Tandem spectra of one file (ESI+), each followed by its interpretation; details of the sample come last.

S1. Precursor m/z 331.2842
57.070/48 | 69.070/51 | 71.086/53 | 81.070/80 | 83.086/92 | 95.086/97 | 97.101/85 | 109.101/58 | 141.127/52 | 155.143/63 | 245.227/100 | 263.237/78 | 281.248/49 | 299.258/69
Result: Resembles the [M+CH3OH+H]+ spectrum of Nephromopsic acid (CCCCCCCCCCCCCC1OC(=O)C(C)C1C(=O)O, m/z 359.2792); the precursor differs by -CO. Likely C18H34O3, observed as [M+CH3OH+H]+. The formula is firmer than the structure. tR 22.5 min.
Peak formulas, by exact mass: 57.070 C4H9+ | 69.070 C5H9+ | 71.086 C5H11+ | 81.070 C6H9+ | 83.086 C6H11+ | 95.086 C7H11+ | 97.101 C7H13+ | 109.101 C8H13+ | 245.227 C18H29+ (loss of CH10O4) | 263.237 C18H31O+ (loss of CH8O3) | 281.248 C18H33O2+ (loss of CH6O2)

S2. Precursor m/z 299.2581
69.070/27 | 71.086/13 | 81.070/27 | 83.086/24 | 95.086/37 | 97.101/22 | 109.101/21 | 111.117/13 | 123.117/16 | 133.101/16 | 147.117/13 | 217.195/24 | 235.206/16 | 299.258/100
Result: The ion is C18H35O3+. Confidence 1.00. tR 22.6 min.
Peak formulas, by exact mass: 69.070 C5H9+ | 71.086 C5H11+ | 81.070 C6H9+ | 83.086 C6H11+ | 95.086 C7H11+ | 97.101 C7H13+ | 109.101 C8H13+ (loss of C10H22O3) | 111.117 C8H15+ (loss of C10H20O3) | 123.117 C9H15+ (loss of C9H20O3) | 133.101 C10H13+ (loss of C8H22O3) | 147.117 C11H15+ (loss of C7H20O3) | 217.195 C16H25+ (loss of C2H10O3) | 235.206 C16H27O+ (loss of C2H8O2) | 299.258 C18H35O3+ precursor

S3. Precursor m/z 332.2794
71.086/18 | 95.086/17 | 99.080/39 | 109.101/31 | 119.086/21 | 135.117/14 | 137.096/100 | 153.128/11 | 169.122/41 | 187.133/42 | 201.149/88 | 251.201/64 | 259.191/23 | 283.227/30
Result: Ion C18H38NO4+, likely [M+NH4]+ of C18H34O4; structure open. Confidence 0.94. tR 22.6 min.
Peak formulas, by exact mass: 71.086 C5H11+ | 95.086 C7H11+ | 99.080 C6H11O+ | 109.101 C8H13+ | 119.086 C9H11+ | 135.117 C10H15+ (loss of C8H23NO4) | 137.096 C9H13O+ (loss of C9H25NO3) | 153.128 C10H17O+ (loss of C8H21NO3) | 169.122 C10H17O2+ (loss of C8H21NO2) | 187.133 C10H19O3+ (loss of C8H19NO) | 201.149 C11H21O3+ (loss of C7H17NO) | 251.201 C16H27O2+ (loss of C2H11NO2) | 259.191 C14H27O4+ (loss of C4H11N) | 283.227 C17H31O3+ (loss of CH7NO)

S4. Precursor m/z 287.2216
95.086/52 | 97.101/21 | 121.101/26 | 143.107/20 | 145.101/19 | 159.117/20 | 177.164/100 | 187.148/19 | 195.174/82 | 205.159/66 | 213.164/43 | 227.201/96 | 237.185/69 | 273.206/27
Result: Ion C16H31O4+, likely [M+H]+ of C16H30O4; structure open. Class: Fatty Acyls. Confidence 0.99. tR 22.7 min.
Peak formulas, by exact mass: 95.086 C7H11+ (loss of C9H20O4) | 97.101 C7H13+ (loss of C9H18O4) | 121.101 C9H13+ (loss of C7H18O4) | 143.107 C8H15O2+ (loss of C8H16O2) | 145.101 C11H13+ (loss of C5H18O4) | 177.164 C13H21+ (loss of C3H10O4) | 187.148 C14H19+ (loss of C2H12O4) | 195.174 C13H23O+ (loss of C3H8O3) | 205.159 C14H21O+ (loss of C2H10O3) | 227.201 C14H27O2+ (loss of C2H4O2) | 237.185 C15H25O2+ (loss of CH6O2) | 273.206 C15H29O4+ (loss of CH2)

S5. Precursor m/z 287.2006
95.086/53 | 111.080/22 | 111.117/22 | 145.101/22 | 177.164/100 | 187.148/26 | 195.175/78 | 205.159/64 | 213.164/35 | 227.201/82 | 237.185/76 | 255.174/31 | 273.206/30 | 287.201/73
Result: The ion is C19H27O2+. Confidence 1.00. tR 22.7 min.
Peak formulas, by exact mass: 95.086 C7H11+ (loss of C12H16O2) | 111.080 C7H11O+ (loss of C12H16O) | 111.117 C8H15+ (loss of C11H12O2) | 145.101 C11H13+ (loss of C8H14O2) | 177.164 C13H21+ (loss of C6H6O2) | 187.148 C14H19+ (loss of C5H8O2) | 195.175 C13H23O+ (loss of C6H4O) | 205.159 C14H21O+ (loss of C5H6O) | 213.164 C16H21+ (loss of C3H6O2) | 237.185 C15H25O2+ (loss of C4H2) | 255.174 C18H23O+ (loss of CH4O) | 287.201 C19H27O2+ precursor

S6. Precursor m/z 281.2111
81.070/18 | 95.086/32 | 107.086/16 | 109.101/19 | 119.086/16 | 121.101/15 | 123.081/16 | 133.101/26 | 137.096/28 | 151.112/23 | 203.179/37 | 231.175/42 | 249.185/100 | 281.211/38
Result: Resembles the [M+H]+ spectrum of Methyl jasmonate (CCC=CCC1C(=O)CCC1CC(=O)OC, m/z 225.1485); the precursor differs by +C4H8. That gives C17H28O3 ([M+H]+). The formula is firmer than the structure. tR 22.8 min.
Peak formulas, by exact mass: 81.070 C6H9+ | 95.086 C7H11+ (loss of C10H18O3) | 107.086 C8H11+ (loss of C9H18O3) | 109.101 C8H13+ (loss of C9H16O3) | 119.086 C9H11+ (loss of C8H18O3) | 121.101 C9H13+ (loss of C8H16O3) | 123.081 C8H11O+ (loss of C9H18O2) | 133.101 C10H13+ (loss of C7H16O3) | 151.112 C10H15O+ (loss of C7H14O2) | 203.179 C15H23+ (loss of C2H6O3) | 231.175 C16H23O+ (loss of CH6O2) | 249.185 C16H25O2+ (loss of CH4O) | 281.211 C17H29O3+ precursor

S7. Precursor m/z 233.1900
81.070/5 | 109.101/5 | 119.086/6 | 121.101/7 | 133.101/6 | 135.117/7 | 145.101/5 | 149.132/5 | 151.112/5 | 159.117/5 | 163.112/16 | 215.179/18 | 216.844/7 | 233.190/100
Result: The ion is C16H25O+. Confidence 1.00. tR 22.9 min.
Peak formulas, by exact mass: 81.070 C6H9+ (loss of C10H16O) | 109.101 C8H13+ (loss of C8H12O) | 119.086 C9H11+ (loss of C7H14O) | 121.101 C9H13+ (loss of C7H12O) | 133.101 C10H13+ (loss of C6H12O) | 135.117 C10H15+ (loss of C6H10O) | 145.101 C11H13+ (loss of C5H12O) | 149.132 C11H17+ (loss of C5H8O) | 151.112 C10H15O+ (loss of C6H10) | 159.117 C12H15+ (loss of C4H10O) | 163.112 C11H15O+ (loss of C5H10) | 215.179 C16H23+ (loss of H2O) | 233.190 C16H25O+ precursor

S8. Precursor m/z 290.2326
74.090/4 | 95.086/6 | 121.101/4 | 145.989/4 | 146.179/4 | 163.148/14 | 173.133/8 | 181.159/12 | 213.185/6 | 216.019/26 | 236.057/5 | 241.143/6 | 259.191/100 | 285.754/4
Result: Ion C15H32NO4+, likely [M+NH4]+ of C15H28O4; structure open. Confidence 0.97. tR 22.9 min.
Peak formulas, by exact mass: 95.086 C7H11+ (loss of C8H21NO4) | 121.101 C9H13+ (loss of C6H19NO4) | 163.148 C12H19+ (loss of C3H13NO4) | 173.133 C13H17+ (loss of C2H15NO4) | 181.159 C12H21O+ (loss of C3H11NO3) | 213.185 C13H25O2+ (loss of C2H7NO2) | 259.191 C14H27O4+ (loss of CH5N)

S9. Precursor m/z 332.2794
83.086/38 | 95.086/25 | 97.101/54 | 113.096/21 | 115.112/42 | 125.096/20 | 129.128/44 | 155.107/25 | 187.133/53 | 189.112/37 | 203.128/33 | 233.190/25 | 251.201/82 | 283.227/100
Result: Ion C18H38NO4+, likely [M+NH4]+ of C18H34O4; structure open. Confidence 0.88. tR 23.0 min.
Peak formulas, by exact mass: 83.086 C6H11+ | 95.086 C7H11+ | 97.101 C7H13+ | 113.096 C7H13O+ | 115.112 C7H15O+ | 125.096 C8H13O+ | 129.128 C8H17O+ | 155.107 C9H15O2+ (loss of C9H23NO2) | 187.133 C10H19O3+ (loss of C8H19NO) | 189.112 C9H17O4+ (loss of C9H21N) | 203.128 C10H19O4+ (loss of C8H19N) | 233.190 C16H25O+ (loss of C2H13NO3) | 251.201 C16H27O2+ (loss of C2H11NO2) | 283.227 C17H31O3+ (loss of CH7NO)

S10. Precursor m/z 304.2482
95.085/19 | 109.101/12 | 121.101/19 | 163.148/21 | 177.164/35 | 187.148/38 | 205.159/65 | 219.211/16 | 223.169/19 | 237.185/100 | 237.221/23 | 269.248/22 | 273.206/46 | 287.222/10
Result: Ion C16H34NO4+, likely [M+NH4]+ of C16H30O4; structure open. Class: Fatty Acyls. Confidence 1.00. tR 23.1 min.
Peak formulas, by exact mass: 95.085 C7H11+ | 109.101 C8H13+ (loss of C8H21NO4) | 121.101 C9H13+ (loss of C7H21NO4) | 163.148 C12H19+ (loss of C4H15NO4) | 177.164 C13H21+ (loss of C3H13NO4) | 187.148 C14H19+ (loss of C2H15NO4) | 205.159 C14H21O+ (loss of C2H13NO3) | 223.169 C14H23O2+ (loss of C2H11NO2) | 237.185 C15H25O2+ (loss of CH9NO2) | 273.206 C15H29O4+ (loss of CH5N) | 287.222 C16H31O4+ (loss of NH3)

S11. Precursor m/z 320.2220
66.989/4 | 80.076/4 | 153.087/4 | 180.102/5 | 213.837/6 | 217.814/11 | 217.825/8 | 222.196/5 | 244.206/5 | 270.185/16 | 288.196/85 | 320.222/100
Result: The ion is C19H30NO3+. Confidence 0.97. tR 23.3 min.
Peak formulas, by exact mass: 180.102 C10H14NO2+ (loss of C9H16O) | 244.206 C17H26N+ (loss of C2H4O3) | 270.185 C18H24NO+ (loss of CH6O2) | 288.196 C18H26NO2+ (loss of CH4O) | 320.222 C19H30NO3+ precursor

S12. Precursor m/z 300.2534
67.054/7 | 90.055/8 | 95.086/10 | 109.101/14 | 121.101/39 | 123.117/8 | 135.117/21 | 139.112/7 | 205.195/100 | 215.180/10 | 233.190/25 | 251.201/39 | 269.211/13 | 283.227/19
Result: The ion is C17H34NO3+. Confidence 1.00. tR 23.3 min.
Peak formulas, by exact mass: 67.054 C5H7+ | 90.055 C3H8NO2+ | 95.086 C7H11+ | 109.101 C8H13+ (loss of C9H21NO3) | 121.101 C9H13+ (loss of C8H21NO3) | 123.117 C9H15+ (loss of C8H19NO3) | 135.117 C10H15+ (loss of C7H19NO3) | 139.112 C9H15O+ (loss of C8H19NO2) | 205.195 C15H25+ (loss of C2H9NO3) | 215.180 C16H23+ (loss of CH11NO3) | 233.190 C16H25O+ (loss of CH9NO2) | 251.201 C16H27O2+ (loss of CH7NO) | 269.211 C16H29O3+ (loss of CH5N) | 283.227 C17H31O3+ (loss of NH3)

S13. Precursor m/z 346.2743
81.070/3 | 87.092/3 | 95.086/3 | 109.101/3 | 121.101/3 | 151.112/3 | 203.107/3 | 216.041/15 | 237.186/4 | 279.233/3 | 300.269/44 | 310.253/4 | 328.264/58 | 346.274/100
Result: The ion is C22H36NO2+. Confidence 1.00. tR 23.4 min.
Peak formulas, by exact mass: 81.070 C6H9+ | 95.086 C7H11+ | 109.101 C8H13+ | 121.101 C9H13+ | 151.112 C10H15O+ (loss of C12H21NO) | 203.107 C13H15O2+ (loss of C9H21N) | 237.186 C15H25O2+ (loss of C7H11N) | 279.233 C18H31O2+ (loss of C4H5N) | 300.269 C21H34N+ (loss of CH2O2) | 310.253 C22H32N+ (loss of 2 H2O) | 328.264 C22H34NO+ (loss of H2O) | 346.274 C22H36NO2+ precursor

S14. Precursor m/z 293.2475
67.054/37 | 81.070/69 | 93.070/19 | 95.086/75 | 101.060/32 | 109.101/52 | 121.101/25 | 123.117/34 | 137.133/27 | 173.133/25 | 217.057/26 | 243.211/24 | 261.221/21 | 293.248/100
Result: The ion is C19H33O2+. This ion alone may not settle the call. Confidence 0.95. tR 23.4 min.
Peak formulas, by exact mass: 67.054 C5H7+ | 81.070 C6H9+ | 93.070 C7H9+ | 95.086 C7H11+ (loss of C12H22O2) | 101.060 C5H9O2+ (loss of C14H24) | 109.101 C8H13+ (loss of C11H20O2) | 121.101 C9H13+ (loss of C10H20O2) | 123.117 C9H15+ (loss of C10H18O2) | 137.133 C10H17+ (loss of C9H16O2) | 243.211 C18H27+ (loss of CH6O2) | 261.221 C18H29O+ (loss of CH4O) | 293.248 C19H33O2+ precursor

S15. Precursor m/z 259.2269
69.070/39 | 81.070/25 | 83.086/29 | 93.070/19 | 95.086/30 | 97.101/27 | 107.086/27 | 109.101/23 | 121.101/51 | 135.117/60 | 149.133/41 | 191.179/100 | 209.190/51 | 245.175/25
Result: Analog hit: Methyl 12-hydroxyoctadecanoate | CCCCCCC(O)CCCCCCCCCCC(=O)OC | [M+H]+ | delta -56.0626 | -C4H8. Likely C15H30O3, observed as [M+H]+. Most simply C4H8 fewer (shorter chain), position undetermined. The scaffold is a hypothesis. tR 23.4 min.
Peak formulas, by exact mass: 69.070 C5H9+ (loss of C10H22O3) | 81.070 C6H9+ (loss of C9H22O3) | 83.086 C6H11+ (loss of C9H20O3) | 93.070 C7H9+ (loss of C8H22O3) | 95.086 C7H11+ (loss of C8H20O3) | 97.101 C7H13+ (loss of C8H18O3) | 107.086 C8H11+ (loss of C7H20O3) | 109.101 C8H13+ (loss of C7H18O3) | 121.101 C9H13+ (loss of C6H18O3) | 135.117 C10H15+ (loss of C5H16O3) | 191.179 C14H23+ (loss of CH8O3) | 209.190 C14H25O+ (loss of CH6O2)

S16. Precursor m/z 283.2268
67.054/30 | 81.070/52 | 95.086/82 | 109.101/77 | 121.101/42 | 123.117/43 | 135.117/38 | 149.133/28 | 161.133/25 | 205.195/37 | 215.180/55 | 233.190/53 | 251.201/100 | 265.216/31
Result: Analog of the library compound (O=C(O)CCCCCCCCCCC(=O)CCCCC(=O)O); mass difference -31.9898, -O2. Ion C17H31O3+, neutral C17H30O3. Treat the relationship as a lead only. tR 23.5 min.
Peak formulas, by exact mass: 67.054 C5H7+ | 81.070 C6H9+ | 95.086 C7H11+ (loss of C10H20O3) | 109.101 C8H13+ (loss of C9H18O3) | 121.101 C9H13+ (loss of C8H18O3) | 123.117 C9H15+ (loss of C8H16O3) | 135.117 C10H15+ (loss of C7H16O3) | 149.133 C11H17+ (loss of C6H14O3) | 215.180 C16H23+ (loss of CH8O3) | 233.190 C16H25O+ (loss of CH6O2) | 251.201 C16H27O2+ (loss of CH4O) | 265.216 C17H29O2+ (loss of H2O)

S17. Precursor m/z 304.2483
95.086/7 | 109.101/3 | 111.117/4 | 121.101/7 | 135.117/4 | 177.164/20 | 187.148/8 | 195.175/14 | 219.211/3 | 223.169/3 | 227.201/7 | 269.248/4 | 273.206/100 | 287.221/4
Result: The ion is C16H34NO4+. Confidence 1.00. tR 23.5 min.
Peak formulas, by exact mass: 95.086 C7H11+ | 121.101 C9H13+ (loss of C7H21NO4) | 177.164 C13H21+ (loss of C3H13NO4) | 187.148 C14H19+ (loss of C2H15NO4) | 195.175 C13H23O+ (loss of C3H11NO3) | 227.201 C14H27O2+ (loss of C2H7NO2) | 273.206 C15H29O4+ (loss of CH5N) | 287.221 C16H31O4+ (loss of NH3)

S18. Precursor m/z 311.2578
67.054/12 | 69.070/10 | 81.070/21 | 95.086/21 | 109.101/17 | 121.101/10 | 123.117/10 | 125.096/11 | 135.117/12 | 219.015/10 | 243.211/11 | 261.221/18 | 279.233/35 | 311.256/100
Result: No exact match. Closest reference: 8-hydroxy-8-(3-octyloxiran-2-yl)octanoic acid, CCCCCCCCC1OC1C(O)CCCCCCC(=O)O ([M+H-H2O]+ 297.2424), shifted by +14.0157 (+CH2). Ion formula C19H35O3+. Treat the relationship as a lead only. tR 23.5 min.
Peak formulas, by exact mass: 67.054 C5H7+ | 69.070 C5H9+ | 81.070 C6H9+ | 95.086 C7H11+ | 109.101 C8H13+ | 121.101 C9H13+ (loss of C10H22O3) | 123.117 C9H15+ (loss of C10H20O3) | 125.096 C8H13O+ (loss of C11H22O2) | 135.117 C10H15+ (loss of C9H20O3) | 243.211 C18H27+ (loss of CH8O3) | 261.221 C18H29O+ (loss of CH6O2) | 279.233 C18H31O2+ (loss of CH4O) | 311.256 C19H35O3+ precursor

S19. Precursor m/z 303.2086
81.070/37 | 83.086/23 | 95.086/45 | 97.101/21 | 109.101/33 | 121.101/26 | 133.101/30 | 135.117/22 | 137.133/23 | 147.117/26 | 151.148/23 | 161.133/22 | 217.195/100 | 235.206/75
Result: The ion is C18H32KO+. This ion alone may not settle the call. Confidence 0.94. tR 23.6 min.
Peak formulas, by exact mass: 81.070 C6H9+ | 83.086 C6H11+ | 95.086 C7H11+ | 97.101 C7H13+ | 109.101 C8H13+ (loss of C10H19KO) | 121.101 C9H13+ (loss of C9H19KO) | 133.101 C10H13+ (loss of C8H19KO) | 135.117 C10H15+ (loss of C8H17KO) | 137.133 C10H17+ (loss of C8H15KO) | 147.117 C11H15+ (loss of C7H17KO) | 151.148 C11H19+ (loss of C7H13KO) | 161.133 C12H17+ (loss of C6H15KO) | 217.195 C16H25+ (loss of C2H7KO) | 235.206 C16H27O+ (loss of C2H5K)

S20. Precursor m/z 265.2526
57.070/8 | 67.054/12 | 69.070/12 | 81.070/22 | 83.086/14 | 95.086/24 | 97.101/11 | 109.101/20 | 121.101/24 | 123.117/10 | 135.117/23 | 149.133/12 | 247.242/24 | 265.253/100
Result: The ion is C18H33O+. Class: Fatty Acyls. Confidence 1.00. tR 23.6 min.
Peak formulas, by exact mass: 57.070 C4H9+ | 67.054 C5H7+ (loss of C13H26O) | 69.070 C5H9+ (loss of C13H24O) | 81.070 C6H9+ (loss of C12H24O) | 83.086 C6H11+ (loss of C12H22O) | 95.086 C7H11+ (loss of C11H22O) | 97.101 C7H13+ (loss of C11H20O) | 109.101 C8H13+ (loss of C10H20O) | 121.101 C9H13+ (loss of C9H20O) | 123.117 C9H15+ (loss of C9H18O) | 135.117 C10H15+ (loss of C8H18O) | 149.133 C11H17+ (loss of C7H16O) | 247.242 C18H31+ (loss of H2O) | 265.253 C18H33O+ precursor

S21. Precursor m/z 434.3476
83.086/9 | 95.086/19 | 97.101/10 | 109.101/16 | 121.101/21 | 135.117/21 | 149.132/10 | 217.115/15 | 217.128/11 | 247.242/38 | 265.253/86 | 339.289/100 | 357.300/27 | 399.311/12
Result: Ion C23H48NO6+, likely [M+NH4]+ of C23H44O6; structure open. Confidence 0.96. tR 23.7 min.
Peak formulas, by exact mass: 83.086 C6H11+ | 95.086 C7H11+ | 97.101 C7H13+ | 109.101 C8H13+ | 121.101 C9H13+ | 135.117 C10H15+ | 149.132 C11H17+ | 339.289 C21H39O3+ (loss of C2H9NO3) | 357.300 C21H41O4+ (loss of C2H7NO2) | 399.311 C23H43O5+ (loss of H2O + NH3)

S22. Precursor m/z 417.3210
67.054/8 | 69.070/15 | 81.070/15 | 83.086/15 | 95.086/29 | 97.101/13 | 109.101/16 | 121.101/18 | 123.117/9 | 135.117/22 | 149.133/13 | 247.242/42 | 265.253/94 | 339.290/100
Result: Ion C23H45O6+, likely [M+H]+ of C23H44O6; structure open. Confidence 0.99. tR 23.7 min.
Peak formulas, by exact mass: 67.054 C5H7+ | 69.070 C5H9+ | 81.070 C6H9+ | 83.086 C6H11+ | 95.086 C7H11+ | 97.101 C7H13+ | 109.101 C8H13+ | 121.101 C9H13+ | 123.117 C9H15+ | 135.117 C10H15+ | 149.133 C11H17+ | 265.253 C18H33O+ (loss of C5H12O5) | 339.290 C21H39O3+ (loss of C2H6O3)

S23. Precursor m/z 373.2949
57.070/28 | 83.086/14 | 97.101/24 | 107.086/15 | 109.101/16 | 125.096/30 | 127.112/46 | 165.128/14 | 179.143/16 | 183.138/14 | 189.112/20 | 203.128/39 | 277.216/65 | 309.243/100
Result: Ion C21H41O5+, likely [M+H]+ of C21H40O5; structure open. Confidence 0.93. tR 23.8 min.
Peak formulas, by exact mass: 57.070 C4H9+ | 83.086 C6H11+ | 97.101 C7H13+ | 107.086 C8H11+ | 109.101 C8H13+ | 125.096 C8H13O+ | 127.112 C8H15O+ | 165.128 C11H17O+ | 179.143 C12H19O+ (loss of C9H22O4) | 183.138 C11H19O2+ (loss of C10H22O3) | 189.112 C9H17O4+ (loss of C12H24O) | 203.128 C10H19O4+ (loss of C11H22O) | 277.216 C18H29O2+ (loss of C3H12O3) | 309.243 C19H33O3+ (loss of C2H8O2)

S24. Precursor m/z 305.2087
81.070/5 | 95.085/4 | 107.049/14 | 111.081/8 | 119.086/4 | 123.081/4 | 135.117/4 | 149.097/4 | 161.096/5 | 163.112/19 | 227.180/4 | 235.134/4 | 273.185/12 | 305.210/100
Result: The ion is C17H30NaO3+. This ion alone may not settle the call. Confidence 0.97. tR 23.9 min.
Peak formulas, by exact mass: 81.070 C6H9+ | 95.085 C7H11+ | 107.049 C7H7O+ (loss of C10H23NaO2) | 111.081 C7H11O+ (loss of C10H19NaO2) | 119.086 C9H11+ (loss of C8H19NaO3) | 123.081 C8H11O+ (loss of C9H19NaO2) | 135.117 C10H15+ (loss of C7H15NaO3) | 149.097 C10H13O+ (loss of C7H17NaO2) | 161.096 C11H13O+ (loss of C6H17NaO2) | 163.112 C11H15O+ (loss of C6H15NaO2) | 227.180 C17H23+ (loss of H7NaO3) | 305.210 C17H30NaO3+ precursor

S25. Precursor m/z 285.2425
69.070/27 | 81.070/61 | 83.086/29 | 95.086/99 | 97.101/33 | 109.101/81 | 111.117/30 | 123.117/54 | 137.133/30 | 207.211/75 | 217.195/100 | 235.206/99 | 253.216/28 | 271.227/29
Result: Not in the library, but it fragments like Nephrosteranic acid (CCCCCCCCCCCC1OC(=O)C(C)C1C(=O)O) offset by -13.9793 = +H2 -O. Ion C17H33O3+, neutral C17H32O3. The scaffold is a hypothesis. tR 24.2 min.
Peak formulas, by exact mass: 69.070 C5H9+ | 81.070 C6H9+ | 83.086 C6H11+ | 95.086 C7H11+ (loss of C10H22O3) | 97.101 C7H13+ (loss of C10H20O3) | 109.101 C8H13+ (loss of C9H20O3) | 123.117 C9H15+ (loss of C8H18O3) | 137.133 C10H17+ (loss of C7H16O3) | 207.211 C15H27+ (loss of C2H6O3) | 217.195 C16H25+ (loss of CH8O3) | 235.206 C16H27O+ (loss of CH6O2)

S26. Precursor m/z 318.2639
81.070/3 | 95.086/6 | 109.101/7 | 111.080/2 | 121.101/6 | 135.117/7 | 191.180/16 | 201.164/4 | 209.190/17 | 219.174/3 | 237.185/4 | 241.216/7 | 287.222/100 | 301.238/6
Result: Ion C17H36NO4+, likely [M+NH4]+ of C17H32O4; structure open. Confidence 0.95. tR 24.3 min.
Peak formulas, by exact mass: 95.086 C7H11+ | 109.101 C8H13+ | 121.101 C9H13+ (loss of C8H23NO4) | 135.117 C10H15+ (loss of C7H21NO4) | 191.180 C14H23+ (loss of C3H13NO4) | 201.164 C15H21+ (loss of C2H15NO4) | 209.190 C14H25O+ (loss of C3H11NO3) | 237.185 C15H25O2+ (loss of C2H11NO2) | 241.216 C15H29O2+ (loss of C2H7NO2) | 287.222 C16H31O4+ (loss of CH5N) | 301.238 C17H33O4+ (loss of NH3)

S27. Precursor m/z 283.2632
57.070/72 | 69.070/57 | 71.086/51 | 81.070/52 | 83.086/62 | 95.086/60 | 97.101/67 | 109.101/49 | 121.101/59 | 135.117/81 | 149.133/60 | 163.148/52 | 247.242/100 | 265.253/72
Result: The ion is C18H35O2+. Confidence 1.00. tR 24.5 min.
Peak formulas, by exact mass: 57.070 C4H9+ | 69.070 C5H9+ | 71.086 C5H11+ | 81.070 C6H9+ | 83.086 C6H11+ | 95.086 C7H11+ (loss of C11H24O2) | 97.101 C7H13+ (loss of C11H22O2) | 109.101 C8H13+ (loss of C10H22O2) | 121.101 C9H13+ (loss of C9H22O2) | 135.117 C10H15+ (loss of C8H20O2) | 149.133 C11H17+ (loss of C7H18O2) | 247.242 C18H31+ (loss of 2 H2O) | 265.253 C18H33O+ (loss of H2O)

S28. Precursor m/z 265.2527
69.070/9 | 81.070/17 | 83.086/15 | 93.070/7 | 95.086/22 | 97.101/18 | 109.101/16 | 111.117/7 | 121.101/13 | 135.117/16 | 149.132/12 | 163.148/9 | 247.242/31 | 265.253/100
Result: The ion is C18H33O+. Confidence 1.00. tR 24.5 min.
Peak formulas, by exact mass: 69.070 C5H9+ (loss of C13H24O) | 81.070 C6H9+ (loss of C12H24O) | 83.086 C6H11+ (loss of C12H22O) | 93.070 C7H9+ (loss of C11H24O) | 95.086 C7H11+ (loss of C11H22O) | 97.101 C7H13+ (loss of C11H20O) | 109.101 C8H13+ (loss of C10H20O) | 111.117 C8H15+ (loss of C10H18O) | 121.101 C9H13+ (loss of C9H20O) | 135.117 C10H15+ (loss of C8H18O) | 149.132 C11H17+ (loss of C7H16O) | 163.148 C12H19+ (loss of C6H14O) | 247.242 C18H31+ (loss of H2O) | 265.253 C18H33O+ precursor

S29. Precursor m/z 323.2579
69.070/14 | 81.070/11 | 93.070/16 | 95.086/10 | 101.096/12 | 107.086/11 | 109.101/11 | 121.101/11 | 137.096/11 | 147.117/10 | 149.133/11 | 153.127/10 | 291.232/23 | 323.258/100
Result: The ion is C20H35O3+. Confidence 1.00. tR 24.6 min.
Peak formulas, by exact mass: 69.070 C5H9+ | 81.070 C6H9+ | 93.070 C7H9+ | 95.086 C7H11+ | 101.096 C6H13O+ | 107.086 C8H11+ | 109.101 C8H13+ | 121.101 C9H13+ | 137.096 C9H13O+ (loss of C11H22O2) | 147.117 C11H15+ (loss of C9H20O3) | 149.133 C11H17+ (loss of C9H18O3) | 153.127 C10H17O+ (loss of C10H18O2) | 291.232 C19H31O2+ (loss of CH4O) | 323.258 C20H35O3+ precursor

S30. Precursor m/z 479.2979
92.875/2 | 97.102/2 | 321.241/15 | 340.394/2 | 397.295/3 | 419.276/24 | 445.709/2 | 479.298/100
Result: Ion C25H44NaO7+, likely [M+Na]+ of C25H44O7; structure open. Confidence 0.97. tR 24.7 min.
Peak formulas, by exact mass: 97.102 C7H13+ | 321.241 C18H34NaO3+ (loss of C7H10O4) | 397.295 C23H41O5+ (loss of C2H3NaO2) | 419.276 C23H40NaO5+ (loss of C2H4O2) | 479.298 C25H44NaO7+ precursor

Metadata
Source given for the study: environmental samples
Material: algae extract 45% in marine DOM
Extract: PPL solid-phase extraction
Method: laboratory 24
Title: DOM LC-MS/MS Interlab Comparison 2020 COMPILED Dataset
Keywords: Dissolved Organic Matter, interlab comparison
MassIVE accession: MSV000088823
